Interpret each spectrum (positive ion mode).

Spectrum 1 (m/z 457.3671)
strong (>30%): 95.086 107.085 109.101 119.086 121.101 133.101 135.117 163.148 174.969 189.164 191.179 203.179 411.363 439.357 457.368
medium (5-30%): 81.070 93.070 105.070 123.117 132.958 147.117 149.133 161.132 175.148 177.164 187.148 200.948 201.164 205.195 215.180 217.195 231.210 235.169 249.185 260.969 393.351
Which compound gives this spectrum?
Composition C30H49O3+; not identified further. Class: Prenol lipids. (p = 1.00). It comes off at 10.8 min.
Annotated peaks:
- 81.070 = C6H9+
- 93.070 = C7H9+
- 95.086 = C7H11+
- 105.070 = C8H9+
- 107.085 = C8H11+
- 109.101 = C8H13+
- 119.086 = C9H11+
- 121.101 = C9H13+
- 123.117 = C9H15+
- 133.101 = C10H13+
- 135.117 = C10H15+
- 147.117 = C11H15+
- 149.133 = C11H17+
- 161.132 = C12H17+
- 163.148 = C12H19+
- 175.148 = C13H19+
- 177.164 = C13H21+
- 187.148 = C14H19+
- 189.164 = C14H21+
- 191.179 = C14H23+
- 201.164 = C15H21+
- 203.179 = C15H23+
- 205.195 = C15H25+
- 215.180 = C16H23+
- 217.195 = C16H25+
- 231.210 = C17H27+
- 235.169 = C15H23O2+
- 249.185 = C16H25O2+
- 393.351 = C29H45+ (loss of CH2O2 + H2O)
- 411.363 = C29H47O+ (loss of CH2O2)
- 439.357 = C30H47O2+ (loss of H2O)
- 457.368 = C30H49O3+ precursor

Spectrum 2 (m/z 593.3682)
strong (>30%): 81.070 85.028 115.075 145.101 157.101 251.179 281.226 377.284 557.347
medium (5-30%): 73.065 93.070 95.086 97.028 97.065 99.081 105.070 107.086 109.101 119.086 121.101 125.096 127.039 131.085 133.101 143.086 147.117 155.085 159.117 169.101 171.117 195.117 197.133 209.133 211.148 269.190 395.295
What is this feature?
Composition C33H53O9+; not identified further. Class: Steroids and steroid derivatives. (p = 1.00). It comes off at 10.8 min.
Annotated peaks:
- 73.065 = C4H9O+
- 81.070 = C6H9+
- 85.028 = C4H5O2+
- 93.070 = C7H9+
- 95.086 = C7H11+
- 97.028 = C5H5O2+
- 97.065 = C6H9O+
- 99.081 = C6H11O+
- 105.070 = C8H9+
- 107.086 = C8H11+
- 109.101 = C8H13+
- 115.075 = C6H11O2+
- 119.086 = C9H11+
- 121.101 = C9H13+
- 125.096 = C8H13O+
- 127.039 = C6H7O3+
- 131.085 = C10H11+
- 133.101 = C10H13+
- 143.086 = C11H11+
- 145.101 = C11H13+
- 147.117 = C11H15+
- 155.085 = C12H11+
- 157.101 = C12H13+
- 159.117 = C12H15+
- 169.101 = C13H13+
- 171.117 = C13H15+
- 195.117 = C15H15+
- 197.133 = C15H17+
- 209.133 = C16H17+
- 211.148 = C16H19+
- 251.179 = C19H23+
- 269.190 = C19H25O+
- 281.226 = C21H29+
- 395.295 = C27H39O2+
- 557.347 = C33H49O7+ (loss of 2 H2O)

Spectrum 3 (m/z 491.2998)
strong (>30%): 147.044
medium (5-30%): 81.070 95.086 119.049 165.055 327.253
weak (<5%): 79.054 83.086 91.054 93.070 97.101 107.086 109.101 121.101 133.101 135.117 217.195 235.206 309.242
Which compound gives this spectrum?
Composition C28H43O7+; not identified further. (p = 0.98). It comes off at 10.8 min.
Annotated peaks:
- 81.070 = C6H9+
- 83.086 = C6H11+
- 95.086 = C7H11+
- 119.049 = C8H7O+
- 147.044 = C9H7O2+
- 165.055 = C9H9O3+
- 327.253 = C19H35O4+

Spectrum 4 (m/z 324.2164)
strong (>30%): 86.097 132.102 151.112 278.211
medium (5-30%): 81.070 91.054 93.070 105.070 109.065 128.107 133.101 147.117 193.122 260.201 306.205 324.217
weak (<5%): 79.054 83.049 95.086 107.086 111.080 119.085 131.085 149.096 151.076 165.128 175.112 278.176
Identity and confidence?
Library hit: JA-L-Ile; C18H29NO4; [M+H]+; CCC=CCC1C(=O)CCC1CC(=O)NC(C(=O)O)C(C)CC. Regioisomers cannot be ruled out by MS2. It comes off at 10.9 min.
Annotated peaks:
- 79.054 = C6H7+
- 81.070 = C6H9+
- 83.049 = C5H7O+
- 86.097 = C5H12N+
- 91.054 = C7H7+
- 93.070 = C7H9+
- 95.086 = C7H11+
- 105.070 = C8H9+
- 107.086 = C8H11+
- 109.065 = C7H9O+
- 111.080 = C7H11O+
- 119.085 = C9H11+
- 128.107 = C7H14NO+
- 131.085 = C10H11+
- 132.102 = C6H14NO2+
- 133.101 = C10H13+
- 147.117 = C11H15+
- 149.096 = C10H13O+
- 151.112 = C10H15O+
- 165.128 = C11H17O+
- 175.112 = C12H15O+
- 193.122 = C12H17O2+
- 260.201 = C17H26NO+ (loss of CH2O2 + H2O)
- 278.211 = C17H28NO2+ (loss of CH2O2)
- 306.205 = C18H28NO3+ (loss of H2O)
- 324.217 = C18H30NO4+ precursor

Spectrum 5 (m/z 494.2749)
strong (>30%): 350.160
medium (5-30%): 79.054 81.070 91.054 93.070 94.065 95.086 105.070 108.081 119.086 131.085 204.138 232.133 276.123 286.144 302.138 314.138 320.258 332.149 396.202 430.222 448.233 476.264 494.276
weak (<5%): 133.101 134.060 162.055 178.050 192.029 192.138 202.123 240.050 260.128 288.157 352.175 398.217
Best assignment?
Tentative composition C26H40NO8+. (p = 0.79). It comes off at 11.0 min.
Annotated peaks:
- 79.054 = C6H7+
- 81.070 = C6H9+
- 91.054 = C7H7+
- 93.070 = C7H9+
- 94.065 = C6H8N+
- 95.086 = C7H11+
- 105.070 = C8H9+
- 108.081 = C7H10N+
- 119.086 = C9H11+
- 131.085 = C10H11+
- 133.101 = C10H13+
- 134.060 = C8H8NO+
- 162.055 = C9H8NO2+
- 178.050 = C9H8NO3+
- 192.029 = C9H6NO4+
- 192.138 = C12H18NO+
- 202.123 = C13H16NO+
- 204.138 = C13H18NO+
- 232.133 = C14H18NO2+
- 240.050 = C10H10NO6+
- 260.128 = C15H18NO3+
- 276.123 = C15H18NO4+
- 286.144 = C17H20NO3+
- 302.138 = C17H20NO4+
- 320.258 = C20H34NO2+
- 332.149 = C18H22NO5+
- 350.160 = C18H24NO6+
- 352.175 = C18H26NO6+
- 396.202 = C20H30NO7+ (loss of C6H10O)
- 398.217 = C20H32NO7+ (loss of C6H8O)
- 430.222 = C24H32NO6+ (loss of C2H8O2)
- 448.233 = C24H34NO7+ (loss of C2H6O)
- 476.264 = C26H38NO7+ (loss of H2O)
- 494.276 = C26H40NO8+ precursor

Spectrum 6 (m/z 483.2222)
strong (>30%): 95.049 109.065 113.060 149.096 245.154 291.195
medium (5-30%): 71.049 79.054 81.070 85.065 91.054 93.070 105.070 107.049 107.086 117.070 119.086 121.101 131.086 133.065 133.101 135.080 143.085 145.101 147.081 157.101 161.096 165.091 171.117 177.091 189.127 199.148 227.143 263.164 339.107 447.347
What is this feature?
Composition C24H35O10+; not identified further. (p = 0.98). It comes off at 11.0 min.
Annotated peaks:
- 71.049 = C4H7O+
- 79.054 = C6H7+
- 81.070 = C6H9+
- 85.065 = C5H9O+
- 91.054 = C7H7+
- 93.070 = C7H9+
- 95.049 = C6H7O+
- 105.070 = C8H9+
- 107.049 = C7H7O+
- 107.086 = C8H11+
- 109.065 = C7H9O+
- 113.060 = C6H9O2+
- 117.070 = C9H9+
- 119.086 = C9H11+
- 121.101 = C9H13+
- 131.086 = C10H11+
- 133.065 = C9H9O+
- 133.101 = C10H13+
- 135.080 = C9H11O+
- 143.085 = C11H11+
- 145.101 = C11H13+
- 147.081 = C10H11O+
- 149.096 = C10H13O+
- 157.101 = C12H13+
- 161.096 = C11H13O+
- 165.091 = C10H13O2+
- 171.117 = C13H15+
- 177.091 = C11H13O2+
- 189.127 = C13H17O+
- 199.148 = C15H19+
- 227.143 = C16H19O+
- 245.154 = C16H21O2+
- 263.164 = C16H23O3+
- 291.195 = C18H27O3+
- 339.107 = C16H19O8+

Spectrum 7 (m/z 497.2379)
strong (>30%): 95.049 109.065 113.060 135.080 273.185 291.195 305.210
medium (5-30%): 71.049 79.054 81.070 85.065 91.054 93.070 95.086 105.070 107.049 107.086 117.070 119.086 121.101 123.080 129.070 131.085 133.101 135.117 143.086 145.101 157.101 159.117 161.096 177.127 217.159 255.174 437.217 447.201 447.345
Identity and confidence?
Composition C25H37O10+; not identified further. (p = 0.99). It comes off at 11.4 min.
Annotated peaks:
- 71.049 = C4H7O+
- 79.054 = C6H7+
- 81.070 = C6H9+
- 85.065 = C5H9O+
- 91.054 = C7H7+
- 93.070 = C7H9+
- 95.049 = C6H7O+
- 95.086 = C7H11+
- 105.070 = C8H9+
- 107.049 = C7H7O+
- 107.086 = C8H11+
- 109.065 = C7H9O+
- 113.060 = C6H9O2+
- 117.070 = C9H9+
- 119.086 = C9H11+
- 121.101 = C9H13+
- 123.080 = C8H11O+
- 129.070 = C10H9+
- 131.085 = C10H11+
- 133.101 = C10H13+
- 135.080 = C9H11O+
- 135.117 = C10H15+
- 143.086 = C11H11+
- 145.101 = C11H13+
- 157.101 = C12H13+
- 159.117 = C12H15+
- 161.096 = C11H13O+
- 177.127 = C12H17O+
- 217.159 = C15H21O+
- 255.174 = C18H23O+
- 273.185 = C18H25O2+
- 291.195 = C18H27O3+
- 305.210 = C19H29O3+
- 437.217 = C23H33O8+ (loss of C2H4O2)
- 447.201 = C24H31O8+ (loss of CH6O2)

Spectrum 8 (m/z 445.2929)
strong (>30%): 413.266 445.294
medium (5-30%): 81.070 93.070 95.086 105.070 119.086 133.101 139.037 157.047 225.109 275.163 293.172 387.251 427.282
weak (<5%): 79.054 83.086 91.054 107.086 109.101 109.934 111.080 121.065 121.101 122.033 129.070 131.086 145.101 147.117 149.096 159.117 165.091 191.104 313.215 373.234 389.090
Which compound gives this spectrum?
C25H42NaO5+; most likely C25H42O5 as [M+Na]+. No structure assigned. (p = 0.92). It comes off at 11.5 min.
Possible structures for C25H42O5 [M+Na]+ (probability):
- 0.12 18-Deoxyherboxidiene, CCC(OC)C(C)C1OC1(C)CC(C)C=CC=C(C)C1OC(CC(=O)O)CCC1C
- 0.05 COC(C(C)O)C(C)C1OC1(C)CC(C)C=CC=C(C)C1OC(CC=O)CCC1C (in silico)
- 0.03 Tasnemoxide C, C=C(CCCC1(C)CCC(C(C)C(=O)OC)OO1)CCC1(O)C(=C)CCCC1(C)C
- 0.80 something else
Annotated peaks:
- 79.054 = C6H7+
- 81.070 = C6H9+
- 93.070 = C7H9+
- 95.086 = C7H11+
- 105.070 = C8H9+
- 119.086 = C9H11+
- 133.101 = C10H13+
- 139.037 = C5H8NaO3+
- 157.047 = C5H10NaO4+
- 159.117 = C12H15+
- 225.109 = C10H18NaO4+
- 293.172 = C15H26NaO4+
- 387.251 = C22H36NaO4+ (loss of C3H6O)
- 413.266 = C24H38NaO4+ (loss of CH4O)
- 427.282 = C25H40NaO4+ (loss of H2O)
- 445.294 = C25H42NaO5+ precursor

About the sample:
Sample origin: Solanum lycopersicum
Instrument: Q Exactive
Extract: methanol-water (1:1)
Material: Leaves
Method: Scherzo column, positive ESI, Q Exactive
Study: Tomato Endophyte Positive Mode
